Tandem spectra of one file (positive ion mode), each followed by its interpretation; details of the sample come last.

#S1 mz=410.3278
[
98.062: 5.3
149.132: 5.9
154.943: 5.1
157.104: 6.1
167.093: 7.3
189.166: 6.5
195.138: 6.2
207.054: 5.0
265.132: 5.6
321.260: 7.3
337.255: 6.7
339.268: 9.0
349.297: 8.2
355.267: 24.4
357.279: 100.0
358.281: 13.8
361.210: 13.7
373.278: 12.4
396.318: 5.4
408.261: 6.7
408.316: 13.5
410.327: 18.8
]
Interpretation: Ion formula C24H44NO4+; adduct and structure open. Estimated probability 0.98. Retention time: 418 s.
Peak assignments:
  149.132: C11H17+
  195.138: C12H19O2+
  321.260: C24H33+ (H11NO4 lost)
  339.268: C24H35O+ (H9NO3 lost)
  357.279: C24H37O2+ (2 H2O + NH3 lost)
  410.327: precursor
Chance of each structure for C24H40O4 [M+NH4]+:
  Hyodeoxycholic acid, CC(CCC(=O)O)C1CCC2C3CC(O)C4CC(O)CCC4(C)C3CCC12C (7%)
  Isodeoxycholic acid, CC(CCC(=O)O)C1CCC2C3C(O)CC4CCCCC4(C)C3CC(O)C12C (5%)
  Deoxycholic acid, CC(CCC(=O)O)C1CCC2C3CCC4CC(O)CCC4(C)C3CC(O)C12C (4%)
  not listed (84%)

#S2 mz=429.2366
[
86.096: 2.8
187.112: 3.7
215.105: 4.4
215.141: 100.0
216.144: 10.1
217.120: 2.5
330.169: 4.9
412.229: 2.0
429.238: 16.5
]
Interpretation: Ion C19H33N4O7+, likely [M+H]+ of C19H32N4O7; structure open. Estimated probability 0.96. Retention time: 119 s.
Peak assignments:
  215.105: C14H15O2+
  429.238: precursor
Chance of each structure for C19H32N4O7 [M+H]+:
  CC(C)C(N)C(=O)NC(CC(=O)O)C(=O)N1CCCC1C(=O)NC(C(=O)O)C(C)C (in silico) (14%)
  CC(C)C(NC(=O)C1CCCN1C(=O)C(NC(=O)C(N)CC(=O)O)C(C)C)C(=O)O (in silico) (5%)
  not listed (81%)

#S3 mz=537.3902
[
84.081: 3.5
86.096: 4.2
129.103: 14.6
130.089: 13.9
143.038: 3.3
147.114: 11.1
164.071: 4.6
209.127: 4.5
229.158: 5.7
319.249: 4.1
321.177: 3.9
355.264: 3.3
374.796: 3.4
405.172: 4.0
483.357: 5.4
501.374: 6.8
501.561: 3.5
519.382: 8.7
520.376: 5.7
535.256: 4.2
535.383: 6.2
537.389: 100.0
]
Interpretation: Ion formula C30H53N2O6+; adduct and structure open. Estimated probability 0.94. Retention time: 228 s.
Peak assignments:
  84.081: C5H10N+
  86.096: C5H12N+
  129.103: C6H13N2O+
  147.114: C6H15N2O2+
  164.071: C9H10NO2+
  209.127: C11H17N2O2+
  229.158: C16H21O+
  319.249: C17H35O5+
  321.177: C17H25N2O4+
  483.357: C30H47N2O3+ (3 H2O lost)
  501.374: C30H49N2O4+ (2 H2O lost)
  519.382: C30H51N2O5+ (H2O lost)
  537.389: precursor
Chance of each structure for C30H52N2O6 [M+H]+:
  CC(CCC(=O)NCCCCC(N)C(=O)O)C1CCC2C3C(O)C(O)C4CC(O)CCC4(C)C3CCC12C (in silico) (8%)
  Lys-CA, CC(CCC(=O)NC(CCCCN)C(=O)O)C1CCC2C3C(O)CC4CC(O)CCC4(C)C3CC(O)C12C (4%)
  not listed (88%)

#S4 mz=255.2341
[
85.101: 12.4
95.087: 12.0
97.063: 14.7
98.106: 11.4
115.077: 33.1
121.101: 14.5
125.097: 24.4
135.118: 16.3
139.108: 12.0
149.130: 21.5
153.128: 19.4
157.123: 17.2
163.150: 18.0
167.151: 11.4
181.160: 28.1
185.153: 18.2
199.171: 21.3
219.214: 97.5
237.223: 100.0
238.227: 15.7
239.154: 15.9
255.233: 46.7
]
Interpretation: Ion formula C16H31O2+; adduct and structure open. Estimated probability 0.95. Retention time: 444 s.
Peak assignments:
  85.101: C6H13+
  95.087: C7H11+
  121.101: C9H13+
  125.097: C8H13O+
  135.118: C10H15+
  153.128: C10H17O+
  157.123: C9H17O2+ (C7H14 lost)
  181.160: C12H21O+ (C4H10O lost)
  185.153: C11H21O2+ (C5H10 lost)
  199.171: C12H23O2+ (C4H8 lost)
  237.223: C16H29O+ (H2O lost)
  255.233: precursor
Chance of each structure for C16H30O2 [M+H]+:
  5-hexadecanolide, CCCCCCCCCCCC1CCCC(=O)O1 (14%)
  not listed (86%)

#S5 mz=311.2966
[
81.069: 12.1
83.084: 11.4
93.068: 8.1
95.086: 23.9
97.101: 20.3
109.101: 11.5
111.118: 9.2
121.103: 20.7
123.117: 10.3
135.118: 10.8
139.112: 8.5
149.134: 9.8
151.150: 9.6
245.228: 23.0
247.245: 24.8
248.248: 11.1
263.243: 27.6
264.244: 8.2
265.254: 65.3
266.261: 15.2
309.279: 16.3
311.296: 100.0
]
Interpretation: Ion formula C20H39O2+; adduct and structure open. Likely class: Fatty Acyls. Possibly formed in the source. Estimated probability 1.00. Retention time: 56 s.
Peak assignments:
  81.069: C6H9+
  83.084: C6H11+
  93.068: C7H9+
  95.086: C7H11+
  97.101: C7H13+
  109.101: C8H13+
  111.118: C8H15+
  121.103: C9H13+
  123.117: C9H15+
  135.118: C10H15+
  139.112: C9H15O+
  151.150: C11H19+
  245.228: C18H29+ (C2H10O2 lost)
  265.254: C18H33O+ (C2H6O lost)
  311.296: precursor

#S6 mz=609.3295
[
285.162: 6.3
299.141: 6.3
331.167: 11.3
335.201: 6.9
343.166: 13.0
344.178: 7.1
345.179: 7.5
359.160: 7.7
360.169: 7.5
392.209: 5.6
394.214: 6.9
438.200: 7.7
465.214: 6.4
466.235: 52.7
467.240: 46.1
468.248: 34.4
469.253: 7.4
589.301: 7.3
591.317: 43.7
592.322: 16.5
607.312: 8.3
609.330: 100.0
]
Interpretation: Ion C33H45N4O7+, likely [M+H]+ of C33H44N4O7; structure open. Estimated probability 0.97. Retention time: 226 s.
Peak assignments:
  335.201: C23H27O2+
  360.169: C22H22N3O2+
  394.214: C23H28N3O3+
  438.200: C24H28N3O5+
  467.240: C28H35O6+
  591.317: C33H43N4O6+ (H2O lost)
  609.330: precursor

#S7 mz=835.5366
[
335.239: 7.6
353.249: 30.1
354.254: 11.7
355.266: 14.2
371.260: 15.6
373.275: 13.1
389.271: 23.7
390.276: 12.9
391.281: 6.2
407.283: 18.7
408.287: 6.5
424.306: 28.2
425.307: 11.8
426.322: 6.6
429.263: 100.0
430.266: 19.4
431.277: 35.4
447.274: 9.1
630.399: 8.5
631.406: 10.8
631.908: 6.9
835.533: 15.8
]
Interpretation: Ion formula C48H76NaO10+; adduct and structure open. Estimated probability 0.93. Retention time: 314 s.
Peak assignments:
  355.266: C24H35O2+
  371.260: C24H35O3+
  389.271: C24H37O4+
  407.283: C24H39O5+

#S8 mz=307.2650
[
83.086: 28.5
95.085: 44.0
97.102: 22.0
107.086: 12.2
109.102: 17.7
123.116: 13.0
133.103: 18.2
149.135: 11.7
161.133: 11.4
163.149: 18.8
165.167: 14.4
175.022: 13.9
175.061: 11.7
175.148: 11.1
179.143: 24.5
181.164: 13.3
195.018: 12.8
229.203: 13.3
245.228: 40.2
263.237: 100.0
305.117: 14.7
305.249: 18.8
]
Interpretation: Ion formula C20H35O2+; adduct and structure open. Estimated probability 0.99. Retention time: 78 s.
Peak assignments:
  83.086: C6H11+
  95.085: C7H11+
  97.102: C7H13+
  107.086: C8H11+
  109.102: C8H13+
  123.116: C9H15+
  133.103: C10H13+
  161.133: C12H17+
  163.149: C12H19+
  175.148: C13H19+
  179.143: C12H19O+
  245.228: C18H29+ (C2H6O2 lost)
  263.237: C18H31O+ (C2H4O lost)

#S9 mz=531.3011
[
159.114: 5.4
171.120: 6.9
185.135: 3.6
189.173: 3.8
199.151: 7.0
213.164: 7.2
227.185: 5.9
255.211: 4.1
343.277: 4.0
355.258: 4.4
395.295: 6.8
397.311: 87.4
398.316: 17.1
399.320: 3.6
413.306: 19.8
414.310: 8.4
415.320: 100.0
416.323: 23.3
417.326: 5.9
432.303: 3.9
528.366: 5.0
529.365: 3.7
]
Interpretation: Ion formula C27H47O8S+; adduct and structure open. Estimated probability 0.98. Retention time: 348 s.
Peak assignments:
  171.120: C10H19S+
  199.151: C12H23S+
  213.164: C16H21+
  227.185: C14H27S+
  255.211: C19H27+
  395.295: C24H43O2S+
  397.311: C24H45O2S+
  413.306: C24H45O3S+
  415.320: C24H47O3S+
Chance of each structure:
  5beta-scymnol sulfate, CC(CCC(O)C(CO)COS(=O)(=O)O)C1CCC2C3C(O)CC4CC(O)CCC4(C)C3CC(O)C12C as [M+H-H2O]+ (19%)
  CC(CCCC(C)C1CCC2C3C(O)CC4CC(OS(=O)(=O)O)CCC4(C)C3CC(O)C12C)C(=O)O as [M+H]+ (in silico) (3%)
  not listed (78%)

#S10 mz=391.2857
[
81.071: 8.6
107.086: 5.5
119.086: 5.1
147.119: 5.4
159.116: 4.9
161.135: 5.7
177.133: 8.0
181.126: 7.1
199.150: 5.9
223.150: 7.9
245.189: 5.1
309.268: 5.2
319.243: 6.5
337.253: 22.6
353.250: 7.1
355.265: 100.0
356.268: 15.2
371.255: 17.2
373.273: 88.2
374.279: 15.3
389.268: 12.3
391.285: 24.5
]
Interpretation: Formula C24H40O5, ion [M+H-H2O]+. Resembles cholic acid (CC(CCC(=O)O)C1CCC2C3C(O)CC4CC(O)CCC4(C)C3CC(O)C12C) but not peak for peak; possibly an isomer. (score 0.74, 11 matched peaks). Retention time: 370 s.
Peak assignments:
  81.071: C6H9+
  107.086: C8H11+
  119.086: C9H11+
  159.116: C12H15+
  199.150: C15H19+
  319.243: C24H31+ (H8O4 lost)
  337.253: C24H33O+ (3 H2O lost)
  355.265: C24H35O2+ (2 H2O lost)
  373.273: C24H37O3+ (H2O lost)
  391.285: precursor

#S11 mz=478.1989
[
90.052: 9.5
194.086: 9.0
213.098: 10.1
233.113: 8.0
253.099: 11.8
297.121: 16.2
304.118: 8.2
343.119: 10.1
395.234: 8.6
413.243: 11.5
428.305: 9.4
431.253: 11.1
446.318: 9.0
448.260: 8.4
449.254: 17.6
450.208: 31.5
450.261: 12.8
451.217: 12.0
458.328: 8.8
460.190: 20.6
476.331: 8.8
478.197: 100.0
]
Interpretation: Unassigned. Retention time: 361 s.

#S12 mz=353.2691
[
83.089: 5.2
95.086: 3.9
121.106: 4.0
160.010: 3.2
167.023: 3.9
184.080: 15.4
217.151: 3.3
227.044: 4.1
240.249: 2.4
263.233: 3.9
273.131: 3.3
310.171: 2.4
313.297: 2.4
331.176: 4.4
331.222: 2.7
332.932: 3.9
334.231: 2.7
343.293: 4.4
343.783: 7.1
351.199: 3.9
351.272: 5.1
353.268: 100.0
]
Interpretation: Not annotated. Retention time: 575 s.

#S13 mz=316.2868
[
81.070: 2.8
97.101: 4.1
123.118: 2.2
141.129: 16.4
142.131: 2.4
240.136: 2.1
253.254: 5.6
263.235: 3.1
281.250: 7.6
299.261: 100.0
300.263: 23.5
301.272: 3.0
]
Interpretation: Ion C18H38NO3+, likely [M+NH4]+ of C18H34O3; structure open. Estimated probability 0.96. Retention time: 525 s.
Peak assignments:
  97.101: C7H13+
  141.129: C9H17O+
  253.254: C17H33O+ (CH5NO2 lost)
  281.250: C18H33O2+ (H2O + NH3 lost)
  299.261: C18H35O3+ (NH3 lost)
Chance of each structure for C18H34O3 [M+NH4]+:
  10-Oxooctadecanoic acid, CCCCCCCCC(=O)CCCCCCCCC(=O)O (28%)
  FA 18:1+1O, CCCCCCCCC1OC1CCCCCCCC(=O)O (5%)
  not listed (67%)

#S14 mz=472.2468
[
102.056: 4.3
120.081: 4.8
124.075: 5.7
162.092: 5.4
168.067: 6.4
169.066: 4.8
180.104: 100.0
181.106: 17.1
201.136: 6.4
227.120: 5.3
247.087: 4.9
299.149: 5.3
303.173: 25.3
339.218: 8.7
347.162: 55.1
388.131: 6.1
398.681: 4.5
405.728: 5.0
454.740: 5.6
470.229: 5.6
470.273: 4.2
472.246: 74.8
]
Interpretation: No confident match or formula. Retention time: 240 s.

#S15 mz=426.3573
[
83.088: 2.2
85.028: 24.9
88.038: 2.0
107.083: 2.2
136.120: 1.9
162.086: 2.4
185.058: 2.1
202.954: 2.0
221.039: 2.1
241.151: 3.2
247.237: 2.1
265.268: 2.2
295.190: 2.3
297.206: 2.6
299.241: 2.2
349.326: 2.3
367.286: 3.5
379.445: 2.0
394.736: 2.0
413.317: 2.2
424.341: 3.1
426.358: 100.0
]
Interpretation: Ion formula C25H48NO4+; adduct and structure open. Estimated probability 0.93. Retention time: 492 s.
Peak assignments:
  85.028: C4H5O2+
  88.038: C3H6NO2+
  297.206: C17H29O4+
  367.286: C22H39O4+ (C3H9N lost)
  426.358: precursor

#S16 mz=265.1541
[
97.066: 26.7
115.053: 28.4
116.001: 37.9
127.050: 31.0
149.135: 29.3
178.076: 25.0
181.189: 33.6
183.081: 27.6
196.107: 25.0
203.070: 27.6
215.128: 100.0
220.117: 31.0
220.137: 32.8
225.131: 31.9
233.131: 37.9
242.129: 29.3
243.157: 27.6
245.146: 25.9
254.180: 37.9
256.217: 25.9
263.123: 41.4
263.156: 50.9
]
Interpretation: Not annotated. Retention time: 296 s.

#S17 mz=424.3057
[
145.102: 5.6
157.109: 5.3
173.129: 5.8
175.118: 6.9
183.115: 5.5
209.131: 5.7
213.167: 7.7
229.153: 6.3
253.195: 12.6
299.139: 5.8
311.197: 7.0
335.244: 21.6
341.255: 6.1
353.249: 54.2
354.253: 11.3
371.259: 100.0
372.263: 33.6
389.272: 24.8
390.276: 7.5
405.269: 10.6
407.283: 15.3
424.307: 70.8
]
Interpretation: Ion formula C24H42NO5+; adduct and structure open. Estimated probability 1.00. Retention time: 334 s.
Peak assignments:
  145.102: C11H13+
  209.131: C16H17+
  311.197: C21H27O2+
  353.249: C24H33O2+ (H9NO3 lost)
  371.259: C24H35O3+ (2 H2O + NH3 lost)
  389.272: C24H37O4+ (H2O + NH3 lost)
  407.283: C24H39O5+ (NH3 lost)
  424.307: precursor

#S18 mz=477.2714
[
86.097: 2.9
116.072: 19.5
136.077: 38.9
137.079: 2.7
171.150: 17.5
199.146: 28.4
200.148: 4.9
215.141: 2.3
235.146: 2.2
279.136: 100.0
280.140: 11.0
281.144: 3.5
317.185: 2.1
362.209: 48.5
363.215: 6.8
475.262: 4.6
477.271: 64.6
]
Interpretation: Ion C24H37N4O6+, likely [M+H]+ of C24H36N4O6; structure open. Estimated probability 0.99. Retention time: 145 s.
Peak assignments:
  116.072: C5H10NO2+
  136.077: C8H10NO+
  171.150: C9H19N2O+
  199.146: C15H19+
  279.136: C14H19N2O4+
  362.209: C19H28N3O4+
  477.271: precursor

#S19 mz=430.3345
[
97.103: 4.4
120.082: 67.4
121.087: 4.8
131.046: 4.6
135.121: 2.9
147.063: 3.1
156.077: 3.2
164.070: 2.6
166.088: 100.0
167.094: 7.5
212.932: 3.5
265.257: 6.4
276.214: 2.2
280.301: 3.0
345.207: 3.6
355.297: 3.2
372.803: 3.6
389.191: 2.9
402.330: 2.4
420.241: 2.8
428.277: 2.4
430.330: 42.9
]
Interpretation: Ion C27H44NO3+, likely [M+H]+ of C27H43NO3; structure open. Estimated probability 0.95. Retention time: 631 s.
Peak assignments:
  120.082: C8H10N+
  166.088: C9H12NO2+
  430.330: precursor

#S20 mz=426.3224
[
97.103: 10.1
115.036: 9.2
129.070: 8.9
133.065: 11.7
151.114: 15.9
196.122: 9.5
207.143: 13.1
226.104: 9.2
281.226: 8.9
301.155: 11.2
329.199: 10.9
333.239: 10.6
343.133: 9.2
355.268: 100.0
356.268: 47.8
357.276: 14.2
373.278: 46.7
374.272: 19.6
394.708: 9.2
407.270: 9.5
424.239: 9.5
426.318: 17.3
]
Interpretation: Ion formula C24H44NO5+; adduct and structure open. Likely class: Steroids and steroid derivatives. Estimated probability 0.97. Retention time: 351 s.
Peak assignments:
  97.103: C7H13+
  129.070: C10H9+
  133.065: C9H9O+
  281.226: C21H29+
  333.239: C21H33O3+ (C3H11NO2 lost)
  374.272: C23H36NO3+ (CH8O2 lost)
  426.318: precursor

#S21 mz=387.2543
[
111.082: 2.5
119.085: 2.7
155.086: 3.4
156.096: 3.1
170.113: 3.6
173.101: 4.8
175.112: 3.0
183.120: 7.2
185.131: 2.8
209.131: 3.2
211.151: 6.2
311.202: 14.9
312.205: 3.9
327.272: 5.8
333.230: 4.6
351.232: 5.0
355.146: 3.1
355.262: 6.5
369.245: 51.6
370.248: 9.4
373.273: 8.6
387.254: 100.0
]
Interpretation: Ion formula C24H35O4+; adduct and structure open. Estimated probability 1.00. Retention time: 351 s.
Peak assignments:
  119.085: C9H11+
  155.086: C12H11+
  175.112: C12H15O+
  185.131: C14H17+
  209.131: C16H17+
  311.202: C21H27O2+ (C3H8O2 lost)
  351.232: C24H31O2+ (2 H2O lost)
  369.245: C24H33O3+ (H2O lost)
  387.254: precursor

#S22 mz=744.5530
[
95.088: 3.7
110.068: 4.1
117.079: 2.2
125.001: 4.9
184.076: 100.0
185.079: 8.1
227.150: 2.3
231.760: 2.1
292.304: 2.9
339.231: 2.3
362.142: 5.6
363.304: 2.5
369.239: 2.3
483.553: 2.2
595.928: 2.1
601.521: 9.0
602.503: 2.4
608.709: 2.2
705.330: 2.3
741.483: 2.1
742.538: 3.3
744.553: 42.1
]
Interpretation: Ion formula C41H79NO8P+; adduct and structure open. Estimated probability 0.98. Retention time: 505 s.
Peak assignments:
  125.001: C2H6O4P+
  184.076: C12H10NO+
  601.521: C39H69O4+
  744.553: precursor

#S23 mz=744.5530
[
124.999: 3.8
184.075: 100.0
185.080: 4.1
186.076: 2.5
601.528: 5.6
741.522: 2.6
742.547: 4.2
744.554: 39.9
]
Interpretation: Ion formula C41H79NO8P+; adduct and structure open. Estimated probability 1.00. Retention time: 568 s.
Peak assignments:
  601.528: C36H74O4P+
  744.554: precursor

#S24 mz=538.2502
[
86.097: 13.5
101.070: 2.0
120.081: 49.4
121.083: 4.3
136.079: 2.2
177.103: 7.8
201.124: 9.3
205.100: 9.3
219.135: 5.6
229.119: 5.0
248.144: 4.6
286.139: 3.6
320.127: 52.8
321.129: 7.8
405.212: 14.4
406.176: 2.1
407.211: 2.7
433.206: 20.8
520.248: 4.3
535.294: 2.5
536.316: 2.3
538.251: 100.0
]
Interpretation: Ion C24H36N5O9+, likely [M+H]+ of C24H35N5O9; structure open. Likely class: Polypeptides. Estimated probability 0.94. Retention time: 145 s.
Peak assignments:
  86.097: C5H12N+
  120.081: C8H10N+
  177.103: C10H13N2O+
  201.124: C9H17N2O3+
  205.100: C16H13+
  219.135: C9H19N2O4+
  229.119: C10H17N2O4+
  248.144: C18H18N+
  320.127: C15H18N3O5+
  433.206: C21H29N4O6+
  538.251: precursor

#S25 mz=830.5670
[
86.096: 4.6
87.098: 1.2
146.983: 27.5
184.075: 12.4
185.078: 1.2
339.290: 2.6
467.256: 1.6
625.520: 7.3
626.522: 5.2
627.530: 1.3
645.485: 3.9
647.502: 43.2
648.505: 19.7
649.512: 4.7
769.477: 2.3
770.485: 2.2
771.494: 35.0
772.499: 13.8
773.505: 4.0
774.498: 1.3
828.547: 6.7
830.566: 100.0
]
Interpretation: [M+Na]+ of PC 38:5, C46H82NO8P. Estimated probability 0.94. Retention time: 619 s.
Peak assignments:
  86.096: C5H12N+
  771.494: C43H73NaO8P+ (C3H9N lost)
  830.566: precursor

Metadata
Organism or sample type: Mus musculus
Instrument: maXis
Preparation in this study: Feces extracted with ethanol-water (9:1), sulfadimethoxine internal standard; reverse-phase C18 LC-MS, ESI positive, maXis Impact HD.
Run details: method: reverse phase C18, ESI positive, maXis Impact HD; health: NASH, HCC, CD8KO; material: feces; genotype: Cd8a knockout; extract: ethanol-water (9:1); antibiotics: none; strain: C57Bl/6; time: 11 months; treatment: high-fat diet
Title: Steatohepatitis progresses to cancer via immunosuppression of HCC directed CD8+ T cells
